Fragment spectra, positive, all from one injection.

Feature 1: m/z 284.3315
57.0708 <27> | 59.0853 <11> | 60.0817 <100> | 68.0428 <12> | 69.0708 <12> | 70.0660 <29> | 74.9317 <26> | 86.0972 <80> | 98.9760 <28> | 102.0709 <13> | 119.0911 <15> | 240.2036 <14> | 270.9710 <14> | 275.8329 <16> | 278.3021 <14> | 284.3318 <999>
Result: Composition C19H42N+; not identified further. Likely class: Organonitrogen compounds. Estimated probability 0.94. Elutes at 20.8 min.
Peak assignments: m/z 57.0708 C4H9+; m/z 59.0853 C4H11+; m/z 60.0817 C3H10N+; m/z 69.0708 C5H9+; m/z 86.0972 C5H12N+; m/z 284.3318 precursor

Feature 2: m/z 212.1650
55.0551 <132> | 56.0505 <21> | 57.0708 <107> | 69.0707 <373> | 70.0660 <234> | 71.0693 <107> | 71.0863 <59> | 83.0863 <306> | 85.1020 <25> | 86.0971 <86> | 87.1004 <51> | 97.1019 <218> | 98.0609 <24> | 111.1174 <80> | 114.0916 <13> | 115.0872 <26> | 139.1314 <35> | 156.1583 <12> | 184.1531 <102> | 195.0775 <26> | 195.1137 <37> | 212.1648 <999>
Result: Composition C12H22NO2+; not identified further. Estimated probability 0.98. Elutes at 21.1 min.
Peak assignments: m/z 55.0551 C4H7+; m/z 56.0505 C3H6N+; m/z 57.0708 C4H9+; m/z 69.0707 C5H9+; m/z 70.0660 C4H8N+; m/z 71.0863 C5H11+; m/z 83.0863 C6H11+; m/z 85.1020 C6H13+; m/z 86.0971 C5H12N+; m/z 97.1019 C7H13+; m/z 98.0609 C5H8NO+; m/z 111.1174 C8H15+; m/z 212.1648 precursor

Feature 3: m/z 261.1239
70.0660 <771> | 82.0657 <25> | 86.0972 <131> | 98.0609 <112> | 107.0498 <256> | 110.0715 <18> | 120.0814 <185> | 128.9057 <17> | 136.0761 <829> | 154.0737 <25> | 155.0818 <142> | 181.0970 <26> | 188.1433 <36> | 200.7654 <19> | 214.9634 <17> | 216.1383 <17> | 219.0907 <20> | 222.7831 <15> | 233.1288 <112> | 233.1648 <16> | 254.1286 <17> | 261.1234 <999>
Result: Composition C14H17N2O3+; not identified further. Likely class: Carboxylic acids and derivatives. Estimated probability 1.00. Elutes at 20.9 min.
Peak assignments: m/z 70.0660 C4H8N+; m/z 86.0972 C5H12N+; m/z 98.0609 C5H8NO+; m/z 107.0498 C7H7O+; m/z 120.0814 C8H10N+; m/z 136.0761 C8H10NO+; m/z 155.0818 C7H11N2O2+; m/z 233.1288 C13H17N2O2+ (loss of CO); m/z 261.1234 precursor

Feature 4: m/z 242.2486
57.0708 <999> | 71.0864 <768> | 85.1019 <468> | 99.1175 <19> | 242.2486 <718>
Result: Composition C15H32NO+; not identified further. Estimated probability 1.00. Elutes at 16.6 min.
Peak assignments: m/z 57.0708 C4H9+; m/z 71.0864 C5H11+; m/z 85.1019 C6H13+; m/z 242.2486 precursor

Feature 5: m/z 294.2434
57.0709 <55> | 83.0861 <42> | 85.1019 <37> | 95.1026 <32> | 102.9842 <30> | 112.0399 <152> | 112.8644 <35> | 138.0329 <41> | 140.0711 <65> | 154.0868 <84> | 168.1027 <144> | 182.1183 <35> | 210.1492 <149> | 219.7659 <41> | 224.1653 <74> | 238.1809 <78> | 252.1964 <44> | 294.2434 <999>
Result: Composition C18H32NO2+; not identified further. Estimated probability 1.00. Elutes at 16.9 min.
Peak assignments: m/z 57.0709 C4H9+; m/z 83.0861 C6H11+; m/z 85.1019 C6H13+; m/z 112.0399 C5H6NO2+; m/z 140.0711 C7H10NO2+; m/z 154.0868 C8H12NO2+; m/z 168.1027 C9H14NO2+; m/z 182.1183 C10H16NO2+; m/z 210.1492 C12H20NO2+ (loss of C6H12); m/z 224.1653 C13H22NO2+ (loss of C5H10); m/z 238.1809 C14H24NO2+ (loss of C4H8); m/z 252.1964 C15H26NO2+ (loss of C3H6); m/z 294.2434 precursor

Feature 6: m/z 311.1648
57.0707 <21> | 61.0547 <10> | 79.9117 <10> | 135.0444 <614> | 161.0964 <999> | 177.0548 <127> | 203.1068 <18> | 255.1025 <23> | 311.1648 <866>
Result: [M+H]+, C20H22O3, COc1ccc(C(=O)CC(=O)c2ccc(C(C)(C)C)cc2)cc1, Avobenzone [level 2]. Elutes at 16.5 min.
Peak assignments: m/z 135.0444 C8H7O2+ methylenedioxybenzyl or methoxybenzoyl; m/z 161.0964 C11H13O+ (piece *C(=O)c1ccc(C(C)(C)C)cc1); m/z 177.0548 C10H9O3+ (piece *C(=O)CC(=O)c1ccc(OC)cc1); m/z 203.1068 C13H15O2+ (piece *C(=O)CC(=O)c1ccc(C(C)(C)C)cc1); m/z 255.1025 C16H15O3+ (piece *c1ccc(C(=O)CC(=O)c2ccc(OC)cc2)cc1); m/z 311.1648 precursor

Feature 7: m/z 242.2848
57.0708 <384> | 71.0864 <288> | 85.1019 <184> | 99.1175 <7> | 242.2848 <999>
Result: Composition C16H36N+; not identified further. Likely class: Organonitrogen compounds. Estimated probability 1.00. Elutes at 16.5 min.
Peak assignments: m/z 57.0708 C4H9+; m/z 71.0864 C5H11+; m/z 85.1019 C6H13+; m/z 242.2848 precursor

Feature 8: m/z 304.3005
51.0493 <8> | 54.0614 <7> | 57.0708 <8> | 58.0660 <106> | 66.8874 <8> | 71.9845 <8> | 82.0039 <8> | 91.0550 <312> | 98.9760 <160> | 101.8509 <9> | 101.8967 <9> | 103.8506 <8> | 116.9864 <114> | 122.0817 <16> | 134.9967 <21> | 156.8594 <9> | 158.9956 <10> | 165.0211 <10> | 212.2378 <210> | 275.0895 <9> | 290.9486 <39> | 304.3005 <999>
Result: Composition C21H38N+; not identified further. Likely class: Benzene and substituted derivatives. Estimated probability 1.00. Elutes at 20.8 min.
Peak assignments: m/z 58.0660 C3H8N+; m/z 91.0550 C7H7+; m/z 212.2378 C14H30N+ (loss of C7H8); m/z 304.3005 precursor

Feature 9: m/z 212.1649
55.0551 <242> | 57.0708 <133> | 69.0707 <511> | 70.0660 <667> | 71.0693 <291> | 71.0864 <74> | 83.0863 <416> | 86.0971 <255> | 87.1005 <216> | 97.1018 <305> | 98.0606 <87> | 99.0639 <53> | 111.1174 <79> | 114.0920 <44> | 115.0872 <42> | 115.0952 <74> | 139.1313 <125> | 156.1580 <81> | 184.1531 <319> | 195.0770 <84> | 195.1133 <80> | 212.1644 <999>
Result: Composition C12H22NO2+; not identified further. Estimated probability 0.98. Elutes at 21.4 min.
Peak assignments: m/z 55.0551 C4H7+; m/z 57.0708 C4H9+; m/z 69.0707 C5H9+; m/z 70.0660 C4H8N+; m/z 71.0864 C5H11+; m/z 83.0863 C6H11+; m/z 86.0971 C5H12N+; m/z 97.1018 C7H13+; m/z 98.0606 C5H8NO+; m/z 111.1174 C8H15+; m/z 114.0920 C6H12NO+ (loss of C6H10O); m/z 212.1644 precursor

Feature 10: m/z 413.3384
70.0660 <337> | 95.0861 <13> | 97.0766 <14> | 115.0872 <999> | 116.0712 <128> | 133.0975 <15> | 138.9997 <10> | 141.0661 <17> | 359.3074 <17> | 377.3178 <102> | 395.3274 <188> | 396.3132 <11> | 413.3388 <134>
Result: Likely formula C23H44N2O4 ([M+H]+, ion C23H45N2O4+). Likely class: Carboxylic acids and derivatives. Estimated probability 0.96. Elutes at 20.8 min.
Peak assignments: m/z 70.0660 C4H8N+; m/z 115.0872 C5H11N2O+; m/z 116.0712 C5H10NO2+; m/z 377.3178 C23H41N2O2+ (loss of 2 H2O); m/z 395.3274 C23H43N2O3+ (loss of H2O); m/z 413.3388 precursor

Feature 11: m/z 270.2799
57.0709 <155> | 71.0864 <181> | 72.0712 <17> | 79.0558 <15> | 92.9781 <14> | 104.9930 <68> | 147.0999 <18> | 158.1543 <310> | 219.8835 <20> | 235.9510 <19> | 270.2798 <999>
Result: Likely formula C17H35NO ([M+H]+, ion C17H36NO+). Estimated probability 0.96. Elutes at 16.6 min.
Possible structures for C17H35NO [M+H]+ (probability): 28% N,N-bis(2-ethylhexyl)formamide, CCCCC(CC)CN(C=O)CC(CC)CCCC; 6% N,N-dioctylformamide, CCCCCCCCN(C=O)CCCCCCCC; 4% N-octylnonanamide, CCCCCCCCNC(=O)CCCCCCCC; 62% other
Peak assignments: m/z 57.0709 C4H9+; m/z 71.0864 C5H11+; m/z 158.1543 C9H20NO+; m/z 270.2798 precursor

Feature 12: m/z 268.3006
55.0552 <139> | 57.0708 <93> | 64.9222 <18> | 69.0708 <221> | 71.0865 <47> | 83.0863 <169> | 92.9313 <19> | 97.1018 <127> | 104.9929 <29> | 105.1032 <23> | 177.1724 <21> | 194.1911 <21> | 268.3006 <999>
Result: Composition C18H38N+; not identified further. Likely class: Harmala alkaloids. May be an in-source fragment. Estimated probability 1.00. Elutes at 16.8 min.
Peak assignments: m/z 55.0552 C4H7+; m/z 57.0708 C4H9+; m/z 69.0708 C5H9+; m/z 71.0865 C5H11+; m/z 83.0863 C6H11+; m/z 97.1018 C7H13+; m/z 268.3006 precursor

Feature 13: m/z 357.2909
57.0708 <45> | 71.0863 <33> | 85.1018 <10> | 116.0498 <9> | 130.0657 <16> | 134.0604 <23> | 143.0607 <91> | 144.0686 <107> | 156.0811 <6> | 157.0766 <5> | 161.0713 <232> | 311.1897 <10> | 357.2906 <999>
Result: Tentative composition C23H37N2O+. Estimated probability 0.65. Elutes at 16.9 min.
Peak assignments: m/z 57.0708 C4H9+; m/z 71.0863 C5H11+; m/z 85.1018 C6H13+; m/z 116.0498 C8H6N+; m/z 130.0657 C9H8N+; m/z 134.0604 C8H8NO+; m/z 143.0607 C9H7N2+; m/z 144.0686 C9H8N2+•; m/z 161.0713 C9H9N2O+; m/z 357.2906 precursor

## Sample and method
Species: Pseudomonas donghuensis
Mass spectrometer: Q Exactive
Preparation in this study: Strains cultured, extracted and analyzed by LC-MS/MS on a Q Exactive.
Strain: HYS
Title: Tiny Earth JGI strains Batch 1
